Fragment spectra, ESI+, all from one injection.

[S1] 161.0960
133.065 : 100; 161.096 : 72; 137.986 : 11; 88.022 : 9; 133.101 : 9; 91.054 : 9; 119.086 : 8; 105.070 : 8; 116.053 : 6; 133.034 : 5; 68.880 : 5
Ion formula C11H13O+; adduct and structure open. (p = 1.00). Elutes at 281 s.
Ranked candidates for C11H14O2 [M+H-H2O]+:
- 3-(4-ethylphenyl)propanoic Acid, CCc1ccc(CCC(=O)O)cc1: 0.12
- Ethyl 3-phenylpropionate, CCOC(=O)CCc1ccccc1: 0.06
- none of these: 0.82
Peaks:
- 91.054: C7H7+ (loss of C4H6O)
- 105.070: C8H9+ (loss of C3H4O)
- 119.086: C9H11+ (loss of C2H2O)
- 133.065: C9H9O+ (loss of C2H4)
- 133.101: C10H13+ (loss of CO)
- 161.096: C11H13O+ (precursor)

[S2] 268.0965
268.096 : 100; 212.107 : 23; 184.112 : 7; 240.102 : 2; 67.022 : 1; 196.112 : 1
Ion formula C16H14NO3+; adduct and structure open. (p = 1.00). Elutes at 286 s.
Peaks:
- 184.112: C13H14N+ (loss of C3O3)
- 212.107: C14H14NO+ (loss of C2O2)
- 240.102: C15H14NO2+ (loss of CO)
- 268.096: C16H14NO3+ (precursor)

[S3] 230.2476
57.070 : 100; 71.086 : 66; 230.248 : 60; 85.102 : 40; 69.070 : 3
Ion formula C14H32NO+; adduct and structure open. (p = 1.00). Elutes at 290 s.
Peaks:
- 57.070: C4H9+
- 71.086: C5H11+
- 85.102: C6H13+
- 230.248: C14H32NO+ (precursor)

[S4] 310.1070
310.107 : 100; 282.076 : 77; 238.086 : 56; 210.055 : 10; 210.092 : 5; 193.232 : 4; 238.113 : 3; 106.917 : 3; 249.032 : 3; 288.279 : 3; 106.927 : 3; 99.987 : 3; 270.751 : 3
Ion formula probably C18H16NO4+. (p = 0.58). Elutes at 291 s.
Peaks:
- 210.055: C13H8NO2+
- 210.092: C14H12NO+
- 238.086: C15H12NO2+ (loss of C3H4O2)
- 282.076: C16H12NO4+ (loss of C2H4)
- 310.107: C18H16NO4+ (precursor)

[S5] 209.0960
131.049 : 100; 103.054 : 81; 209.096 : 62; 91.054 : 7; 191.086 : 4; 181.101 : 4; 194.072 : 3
Ion C15H13O+, likely [M+H]+ of C15H12O; structure open. (p = 0.97). Elutes at 308 s.
Ranked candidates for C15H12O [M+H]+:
- Chalcone, O=C(C=Cc1ccccc1)c1ccccc1: 0.09
- 3,3-diphenylprop-1-en-1-one, O=C=CC(c1ccccc1)c1ccccc1: 0.08
- none of these: 0.83
Peaks:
- 91.054: C7H7+
- 103.054: C8H7+
- 131.049: C9H7O+ (loss of C6H6)
- 191.086: C15H11+ (loss of H2O)
- 209.096: C15H13O+ (precursor)

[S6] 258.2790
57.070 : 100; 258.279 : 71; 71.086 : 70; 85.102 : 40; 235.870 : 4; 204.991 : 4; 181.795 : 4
Ion formula C16H36NO+; adduct and structure open. (p = 1.00). Elutes at 313 s.
Peaks:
- 57.070: C4H9+
- 71.086: C5H11+
- 85.102: C6H13+
- 258.279: C16H36NO+ (precursor)

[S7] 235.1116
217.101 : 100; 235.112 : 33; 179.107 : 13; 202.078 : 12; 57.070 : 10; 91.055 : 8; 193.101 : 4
Ion C17H15O+, likely [M+H]+ of C17H14O; structure open. (p = 0.93). Elutes at 317 s.
Ranked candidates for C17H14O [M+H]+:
- CC(=O)C1c2ccccc2C=Cc2ccccc21: 0.43
- CC12CC(=O)C(c3ccccc31)c1ccccc12: 0.08
- CC(=O)C12CC(c3ccccc31)c1ccccc12: 0.05
- CC(=O)c1ccccc1C1C=Cc2ccccc21 (in silico): 0.03
- none of these: 0.41
Peaks:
- 91.055: C7H7+
- 202.078: C16H10+•
- 217.101: C17H13+ (loss of H2O)
- 235.112: C17H15O+ (precursor)

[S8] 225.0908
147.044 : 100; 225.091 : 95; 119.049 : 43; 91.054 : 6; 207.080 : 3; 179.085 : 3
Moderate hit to 4-Hydroxychalcone, O=C(C=Cc1ccc(O)cc1)c1ccccc1; C15H12O2 as [M+H]+. The formula is firmer than the structure. (Phenylpropanoids and polyketides / Linear 1,3-diarylpropanoids). Elutes at 322 s.
Peaks:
- 91.054: C7H7+
- 119.049: C8H7O+
- 147.044: C9H7O2+ (loss of C6H6)
- 179.085: C14H11+ (loss of CH2O2)
- 207.080: C15H11O+ (loss of H2O)
- 225.091: C15H13O2+ (precursor)

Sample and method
MS platform: Q Exactive HF
Preparation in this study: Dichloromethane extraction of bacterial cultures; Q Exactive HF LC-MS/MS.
Run type: pooled QC
Study: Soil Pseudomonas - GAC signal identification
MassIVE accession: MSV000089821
